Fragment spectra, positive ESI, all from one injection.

MsmsSpectrum(spectrum_id=1, selected_ion_mz=594.3992, precursor_charge="1+", mz_array=[594.3979,576.3879,162.1262,577.3918,140.1065,558.3755,255.2095,126.1249,559.3804,163.1277,215.1775,180.1339,578.3896,271.2063,161.1298,141.1078,253.1905,166.1228,396.3279,414.3372,435.2762], intensity_array=[100.0,25.0,16.1,10.8,9.0,5.2,3.0,2.1,1.9,1.8,1.8,1.7,1.6,1.3,1.2,1.1,1.1,1.1,1.1,1.0,1.0], assignment=["precursor","C33H54NO7+ loss of H2O","C11H16N+","","C8H14NO+","C33H52NO6+ loss of 2 H2O","C19H27+","","","","C16H23+","","","C19H27O+","","","","C10H16NO+","C27H42NO+","C27H44NO2+","C25H39O6+"])
C33H56NO8+; most likely C33H55NO8 as [M+H]+. No structure assigned. Class: Steroids and steroid derivatives. Estimated probability 0.90. tR 278 s.

MsmsSpectrum(spectrum_id=2, selected_ion_mz=243.0764, precursor_charge="1+", mz_array=[197.0698,215.0821,170.0591,198.0680,216.0840,171.0596,117.0511,179.0837,161.0533,236.8595,195.0518,146.9521,140.1179,112.9521,130.0668,136.9269,171.0885,215.1150,144.0423,173.1120,140.8860,146.0932], intensity_array=[100.0,70.0,14.3,13.4,13.0,12.0,8.3,7.8,7.4,7.4,7.2,7.1,6.9,6.8,6.8,6.8,6.8,6.8,6.7,6.7,6.5,6.5], assignment=["C12H9N2O+ loss of CH2O2","C12H11N2O2+ loss of CO","C11H8NO+ loss of C2H3NO2","","","","","","","","","","","","","","","","C9H6NO+ loss of C4H5NO2","","",""])
C13H11N2O3+; most likely C13H10N2O3 as [M+H]+. No structure assigned. Estimated probability 0.92. tR 155 s.

MsmsSpectrum(spectrum_id=3, selected_ion_mz=490.3519, precursor_charge="1+", mz_array=[430.3314,273.2213,490.3531,412.3203,383.2928,161.1315,255.2105,472.3430,431.3321,274.2241,384.2978,413.3250,165.0920,121.0664,432.3360,256.2117,473.3420,178.1203,331.2158,119.0853,156.1003,147.1173], intensity_array=[100.0,66.4,51.6,48.5,40.2,30.3,29.7,26.0,25.1,20.5,13.5,12.3,10.0,8.9,8.1,8.0,7.8,7.2,6.7,6.4,6.4,6.3], assignment=["C27H44NO3+ loss of C2H4O2","C19H29O+","precursor","C27H42NO2+ loss of C2H6O3","C26H39O2+","C12H17+","C19H27+","C29H46NO4+ loss of H2O","","","","","C10H13O2+","C8H9O+","","","","C11H16NO+","","C9H11+","C8H14NO2+","C11H15+"])
C29H48NO5+; most likely C29H47NO5 as [M+H]+. No structure assigned. Class: Steroids and steroid derivatives. Estimated probability 0.94. tR 370 s.
Ranked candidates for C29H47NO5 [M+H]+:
  CC(=O)OC1CC(CO)CNC12OC1CC3C4CCC5CC(O)CCC5(C)C4CCC3(C)C1C2C (in silico), p=0.15
  CC(=O)OC1CCC2(C)C(CCC3C2CCC2(C)C3CC3OC4(NCC(CO)CC4O)C(C)C32)C1 (in silico), p=0.03
  something else, p=0.82

MsmsSpectrum(spectrum_id=4, selected_ion_mz=611.3429, precursor_charge="1+", mz_array=[468.2485,593.3315,344.1730,469.2535,594.3362,301.1561,343.1649,345.1733,329.1482,611.3489,194.0834,470.2580,180.0991,467.2336,302.1601,595.3492,331.1623,466.2292,596.3412,126.0925,408.2268], intensity_array=[100.0,58.5,52.4,29.3,25.0,19.0,16.5,12.4,8.4,7.8,6.9,6.6,6.6,6.5,6.3,6.0,5.3,5.0,4.4,4.3,4.1], assignment=["","C33H45N4O6+ loss of H2O","","","","","","","","precursor","","","","C30H31N2O3+","","","","C26H32N3O5+","","C7H12NO+","C24H30N3O3+"])
C33H47N4O7+; most likely C33H46N4O7 as [M+H]+. No structure assigned. Class: Tetrapyrroles and derivatives. Estimated probability 0.97. tR 308 s.
Ranked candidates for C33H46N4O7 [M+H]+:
  CCC1C(C=C2NC(Cc3[nH]c(CC4NC(=O)C(C(C)O)=C4C)c(C)c3CCC(=O)O)=C(CCC(=O)O)C2C)NC(=O)C1C, p=0.06
  CC=C1C(O)NC(Cc2[nH]c(C=c3[nH]c(=C(O)C4NC(=O)C(C)C4CC)c(C)c3CCC(=O)O)c(CCC(=O)O)c2C)C1C, p=0.06
  something else, p=0.88

MsmsSpectrum(spectrum_id=5, selected_ion_mz=391.2838, precursor_charge="1+", mz_array=[309.2572,145.1006,355.2613,337.2537,310.2620,213.1642,147.1160,149.1327,199.1476,201.1637,119.0863,159.1169,107.0844,245.1543,215.1787,161.1309,227.1797,227.1415,327.2668,187.1482,319.2384,133.0998], intensity_array=[100.0,64.8,42.7,27.8,25.3,24.6,21.6,21.6,20.0,18.0,14.0,13.4,13.1,13.1,12.9,12.8,11.6,11.4,10.7,10.4,10.4,10.1], assignment=["C23H33+ loss of CH6O4","C11H13+","C24H35O2+ loss of 2 H2O","C24H33O+ loss of 3 H2O","","C16H21+","C11H15+","C11H17+","C15H19+","C15H21+","C9H11+","C12H15+","C8H11+","C16H21O2+","C16H23+","C12H17+","C17H23+","","C23H35O+ loss of CH2O2 + H2O","C14H19+","C24H31+ loss of H8O4","C10H13+"])
Level 2: 12-Ketolithocholic acid | C24H38O4 | [M+H]+ | CC(CCC(=O)O)C1CCC2C3CCC4CC(O)CCC4(C)C3CC(=O)C12C. Belongs to Lipids and lipid-like molecules / Steroids and steroid derivatives. tR 472 s.

MsmsSpectrum(spectrum_id=6, selected_ion_mz=520.3410, precursor_charge="1+", mz_array=[184.0721,520.3387,104.1073,166.0649,185.0732,349.2289,125.0050,518.3395,139.0511,258.1121,503.3290,502.3197,517.3497,226.0464,479.1931,323.2233,101.9829,183.0612,401.7006,483.0691,280.1520,345.0645], intensity_array=[100.0,18.6,15.1,10.6,8.5,7.9,7.4,6.8,6.5,6.5,6.5,6.4,6.1,6.1,5.8,5.7,5.6,5.5,5.5,5.5,5.4,5.4], assignment=["C5H15NO4P+","precursor","C5H14NO+","C12H8N+","","","","","C4H12O3P+","","","","","C6H13NO6P+","","C19H31O4+","C2NO4+","","","","C15H22NO4+",""])
Level 3: LPC 18:2 | C26H50NO7P | [M+H]+. tR 531 s.

MsmsSpectrum(spectrum_id=7, selected_ion_mz=166.0863, precursor_charge="1+", mz_array=[120.0807,103.0543,121.0836,104.0571,102.0468,119.0727,93.0700,118.0651,91.0532], intensity_array=[100.0,99.4,12.7,9.6,6.3,5.1,5.0,4.9,4.6], assignment=["C8H10N+ phenylalanine immonium","C8H7+ loss of CH5NO2","","","","","C7H9+ (piece *Cc1ccccc1)","C8H8N+ loss of CH4O2","C7H7+ benzyl/tropylium"])
[M+H]+, C9H11NO2, NC(Cc1ccccc1)C(=O)O, Phenylalanine [level 2]. Compound class: Organic acids and derivatives / Carboxylic acids and derivatives. tR 33 s.

MsmsSpectrum(spectrum_id=8, selected_ion_mz=286.1444, precursor_charge="1+", mz_array=[201.0547,135.0454,115.0538,171.0444,202.0571,143.0506,116.0563,173.0579,286.1435,117.0711,159.0414,172.0452], intensity_array=[100.0,34.7,34.0,17.4,15.1,14.8,8.6,8.2,8.0,5.0,4.8,4.7], assignment=["C12H9O3+ loss of C5H11N","C8H7O2+","C9H7+","C11H7O2+","","C10H7O+","","C11H9O2+","precursor","C9H9+","",""])
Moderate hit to Piperine, O=C(C=CC=Cc1ccc2c(c1)OCO2)N1CCCCC1; C17H19NO3 as [M+H]+. The formula is firmer than the structure. Compound class: Alkaloids and derivatives. tR 457 s.

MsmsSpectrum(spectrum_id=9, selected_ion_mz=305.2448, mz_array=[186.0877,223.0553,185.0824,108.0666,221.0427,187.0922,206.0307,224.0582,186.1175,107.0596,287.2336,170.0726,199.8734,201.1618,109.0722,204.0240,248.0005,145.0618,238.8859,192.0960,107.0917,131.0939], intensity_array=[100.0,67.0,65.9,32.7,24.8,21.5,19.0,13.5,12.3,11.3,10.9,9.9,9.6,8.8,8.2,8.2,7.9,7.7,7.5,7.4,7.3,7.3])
Unknown. tR 43 s.

MsmsSpectrum(spectrum_id=10, selected_ion_mz=369.1328, precursor_charge="1+", mz_array=[177.0552,145.0285,161.0602,253.0847,285.1115,151.0782,146.0326,225.0896,117.0314,149.0612,137.0598,219.0627,221.0549,136.0504,175.0743,162.0649,254.0897,210.0661,134.0395,173.1304,185.0621,117.0726], intensity_array=[100.0,75.6,36.3,24.6,23.4,16.8,15.6,15.5,13.0,12.1,10.7,10.3,8.0,7.3,5.8,5.7,5.4,5.4,5.3,5.2,5.2,4.9], assignment=["C10H9O3+","C9H5O2+","C10H9O2+","C16H13O3+","C17H17O4+ loss of C4H4O2","","","C15H13O2+","C8H5O+","C9H9O2+","C8H9O2+","C12H11O4+","","","C11H11O2+","","","","","","",""])
C21H20O6, seen as [M+H]+. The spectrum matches curcumin, COc1cc(C=CC(=O)CC(=O)C=Cc2ccc(O)c(OC)c2)ccc1O (MSI level 2). Ambiguous: COc1cc(C=CC(=O)C=C(O)C=Cc2ccc(O)c(OC)c2)ccc1O fits too. (Diarylheptanoids). tR 507 s.

MsmsSpectrum(spectrum_id=11, selected_ion_mz=417.3344, precursor_charge="1+", mz_array=[119.0853,107.0865,120.0880,273.2234,135.0793,161.1331,415.2856,255.2097,274.2250,133.0643,159.1130,91.0538,117.0719,105.0692], intensity_array=[100.0,14.3,13.8,13.3,12.8,9.1,8.3,5.9,5.8,5.4,4.7,4.5,4.4,4.4], assignment=["C9H11+","C8H11+","","C19H29O+","C9H11O+","C12H17+","","C19H27+","","C9H9O+","","C7H7+","","C8H9+"])
Composition C27H45O3+; not identified further. Estimated probability 1.00. tR 510 s.
Ranked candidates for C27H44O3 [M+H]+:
  Secalciferol, C=C1CCC(O)CC1=CC=C1CCCC2(C)C1CCC2C(C)CCC(O)C(C)(C)O, p=0.36
  Tigogenin, CC1CCC2(OC1)OC1CC3C4CCC5CC(O)CCC5(C)C4CCC3(C)C1C2C, p=0.15
  CC1=C(CCC(C)CO)OC2CC3C4CCC5CC(O)CCC5(C)C4CCC3(C)C12, p=0.15
  CC1COC(C2OC3CC4C5CCC6CC(O)CCC6(C)C5CCC4(C)C3C2C)C1, p=0.05
  something else, p=0.29

MsmsSpectrum(spectrum_id=12, selected_ion_mz=448.3416, precursor_charge="1+", mz_array=[430.3314,431.3341,128.0703,432.3380,273.2200], intensity_array=[100.0,35.1,12.4,5.7,4.8], assignment=["C27H44NO3+ loss of H2O","","C6H10NO2+","","C19H29O+"])
Composition C27H46NO4+; not identified further. Class: Steroids and steroid derivatives. Estimated probability 1.00. tR 327 s.

MsmsSpectrum(spectrum_id=13, selected_ion_mz=594.3999, precursor_charge="1+", mz_array=[594.4003,576.3882,162.1274,577.3907,140.1072,558.3782,255.2087,578.3965,559.3765,163.1324,166.1239,215.1782,147.1171,126.1254,435.2726,161.1308,112.1107,163.1128,164.1445,253.1912,271.2037,547.3613], intensity_array=[100.0,22.1,14.8,10.3,8.0,5.4,3.1,2.3,1.9,1.8,1.6,1.4,1.2,1.2,1.1,1.1,1.0,1.0,0.9,0.9,0.9,0.9], assignment=["precursor","C33H54NO7+ loss of H2O","C11H16N+","","C8H14NO+","C33H52NO6+ loss of 2 H2O","C19H27+","","","","C10H16NO+","C16H23+","C11H15+","","C25H39O6+","C12H17+","C7H14N+","C11H15O+","C11H18N+","","C19H27O+","C32H51O7+ loss of CH5NO"])
C33H56NO8+; most likely C33H55NO8 as [M+H]+. No structure assigned. Class: Steroids and steroid derivatives. Estimated probability 0.90. tR 279 s.

MsmsSpectrum(spectrum_id=14, selected_ion_mz=1065.5457, precursor_charge="1+", mz_array=[273.2208,163.0599,255.2101,145.0493,417.3351,1065.5455,325.1127,579.3882,435.2738,274.2248,903.4890,418.3380,127.0386,399.3258,167.1051,161.1306,256.2149,436.2770,115.0750,580.3904,285.2561,164.0646], intensity_array=[100.0,76.2,75.3,61.3,55.9,29.9,27.9,24.3,22.0,21.0,19.7,19.6,18.2,18.2,14.1,12.7,12.6,10.3,7.9,7.7,7.4,6.5], assignment=["C19H29O+","C6H11O5+","C19H27+","C6H9O4+","C27H45O3+","precursor","C12H21O10+","","C25H39O6+","","C45H75O18+","","C6H7O3+","C27H43O2+","C10H15O2+","C12H17+","","","C6H11O2+","","C21H33+",""])
Composition C51H85O23+; not identified further. Class: Steroids and steroid derivatives. Estimated probability 1.00. tR 316 s.

MsmsSpectrum(spectrum_id=15, selected_ion_mz=369.1328, precursor_charge="1+", mz_array=[177.0536,145.0282,253.0840,285.1113,149.0591,161.0582,117.0335,225.0898,151.0740,136.0524,137.0591,178.0549,213.0564,286.1082,219.0625,152.0799,179.0674,221.0595,146.0325,259.0945,222.0623,244.0747], intensity_array=[100.0,60.5,21.9,20.1,19.0,17.4,14.9,9.3,9.1,8.2,7.6,7.5,7.1,6.9,6.3,5.9,5.7,5.6,5.6,5.2,4.8,4.6], assignment=["C10H9O3+","C9H5O2+","C16H13O3+","C17H17O4+ loss of C4H4O2","C9H9O2+","C10H9O2+","C8H5O+","C15H13O2+","C9H11O2+","","C8H9O2+","","","","C12H11O4+","","","C15H9O2+","","C15H15O4+","",""])
C21H20O6, [M+H]+: curcumin or an isomer (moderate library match). COc1cc(C=CC(=O)CC(=O)C=Cc2ccc(O)c(OC)c2)ccc1O The isomer COc1ccc(C=CC(=O)CC(=O)C=Cc2cccc(O)c2OC)cc1O fits about as well. Class: Phenylpropanoids and polyketides / Diarylheptanoids. tR 474 s.

MsmsSpectrum(spectrum_id=16, selected_ion_mz=392.3154, precursor_charge="1+", mz_array=[357.2780,161.1314,374.3068,247.1703,339.2713,109.1012,215.1781,121.1003,147.1161,149.1319,135.1154,201.1640,225.1593,175.1447,119.0859,261.1819,95.0858,358.2805,107.0856,217.1938,199.1479,163.1468], intensity_array=[100.0,28.6,28.1,25.9,24.6,23.4,23.4,21.7,21.6,21.3,20.8,19.9,19.9,19.6,18.1,17.5,17.2,16.8,16.6,16.6,16.4,16.2], assignment=["C24H37O2+ loss of H2O + NH3","C12H17+","C24H40NO2+ loss of H2O","C16H23O2+","C24H35O+ loss of 2 H2O + NH3","C8H13+","C16H23+","C9H13+","C11H15+","C11H17+","C10H15+","C15H21+","","","C9H11+","C17H25O2+","C7H11+","","C8H11+","C16H25+","C15H19+","C12H19+"])
Tentative composition C24H42NO3+. Class: Steroids and steroid derivatives. Estimated probability 0.80. tR 390 s.

MsmsSpectrum(spectrum_id=17, selected_ion_mz=231.1125, precursor_charge="1+", mz_array=[158.0957,143.0732,168.0801,130.0645,154.0634,156.0791,157.0879,159.0991,144.0773,146.0582,169.0882,167.0719,118.0636,117.0549,188.0691,170.0614,131.0710,129.0714,170.0961], intensity_array=[100.0,47.7,43.1,18.0,16.8,12.6,11.1,10.9,8.8,8.0,7.5,6.5,5.1,4.7,4.4,4.2,4.1,4.0,4.0], assignment=["C11H12N+ loss of C2H3NO2","","C12H10N+ loss of CH5NO2","C9H8N+","C11H8N+ loss of C2H7NO2","C11H10N+ loss of C2H5NO2","","","","C9H8NO+ loss of C4H7NO","","","C8H8N+","","C11H10NO2+ loss of C2H5N","","","","C12H12N+ loss of CH3NO2"])
Formula C13H14N2O2, ion [M+H]+. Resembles Tetrahydroharman-3-carboxylic acid (C1(C)NC(C(=O)O)Cc2c1[nH]c1ccccc21) but not peak for peak; possibly an isomer. Class: Alkaloids and derivatives / Harmala alkaloids. tR 167 s.

MsmsSpectrum(spectrum_id=18, selected_ion_mz=279.1696, precursor_charge="1+", mz_array=[120.0810,103.0539,121.0832,149.0226,150.0319,132.0984,122.0364,118.0661,108.0421,126.9465,267.0276], intensity_array=[100.0,19.2,15.0,14.7,8.3,6.7,4.6,4.2,4.0,4.0,4.0], assignment=["C8H10N+","C8H7+","","C8H5O3+","","","","C8H8N+","","",""])
C15H23N2O3+; most likely C15H22N2O3 as [M+H]+. No structure assigned. Class: Carboxylic acids and derivatives. Estimated probability 0.92. tR 183 s.
Ranked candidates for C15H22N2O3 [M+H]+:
  H-Phe-Leu-OH, CC(C)CC(NC(=O)C(N)Cc1ccccc1)C(=O)O, p=0.14
  Phenylalanylisoleucine, CCC(C)C(NC(=O)C(N)Cc1ccccc1)C(=O)O, p=0.07
  something else, p=0.79

MsmsSpectrum(spectrum_id=19, selected_ion_mz=205.0963, precursor_charge="1+", mz_array=[118.0649,144.0797,146.0582,143.0728,115.0536,132.0811,119.0687,142.0669,117.0568,147.0609,130.0652,117.9347,159.0928,188.0684,171.0580,170.0585,170.0887,148.0723,91.0576,131.0848,155.0634,150.0989], intensity_array=[100.0,85.3,66.0,44.0,37.9,36.8,24.8,23.7,21.6,21.4,20.6,16.5,16.2,14.3,13.4,12.2,10.3,9.0,8.6,8.6,8.4,8.2], assignment=["C8H8N+ loss of C3H5NO2","C10H10N+ loss of CH3NO2","C9H8NO+ loss of C2H5NO","","C9H7+ loss of C2H6N2O2","C9H10N+ loss of C2H3NO2","","","","","C9H8N+ loss of C2H5NO2","","C10H11N2+ loss of CH2O2","C11H10NO2+ loss of NH3","","C11H8NO+ loss of H2O + NH3","","","","","",""])
Tentative: Tryptophan (C11H12N2O2, [M+H]+), NC(Cc1c[nH]c2ccccc12)C(=O)O, or a close isomer. Compound class: Organoheterocyclic compounds > Indoles and derivatives. tR 66 s.

MsmsSpectrum(spectrum_id=20, selected_ion_mz=391.2839, precursor_charge="1+", mz_array=[355.2616,161.1305,327.2666,309.2552,147.1158,159.1176,145.0999,213.1622,185.1320,337.2516,201.1634,215.1789,119.0858,216.1792,121.1020,225.1569,117.0741,162.1361,199.1458,173.1338,202.1685,187.1471], intensity_array=[100.0,75.8,71.7,62.3,54.8,45.8,44.7,43.8,42.4,41.3,40.0,39.2,37.5,34.2,33.0,30.2,29.9,29.3,28.0,27.0,27.0,26.5], assignment=["C24H35O2+ loss of 2 H2O","C12H17+","C23H35O+ loss of CH2O2 + H2O","C23H33+ loss of CH6O4","C11H15+","C12H15+","C11H13+","C16H21+","C14H17+","C24H33O+ loss of 3 H2O","C15H21+","C16H23+","C9H11+","","C9H13+","","","","C15H19+","C13H17+","","C14H19+"])
12-Ketolithocholic acid, C24H38O4, [M+H]+, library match (level 2). SMILES C(CC(=O)O)C(C)C1CCC2C3CCC4CC(O)CCC4(C)C3CC(=O)C12C. Belongs to Lipids and lipid-like molecules > Steroids and steroid derivatives. tR 452 s.

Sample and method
Source: Homo sapiens
Mass spectrometer: maXis
Study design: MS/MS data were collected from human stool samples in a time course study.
Material: stool
Method: maXis instrument, MS/MS
Project: Human Stool Study from Human Stool
MassIVE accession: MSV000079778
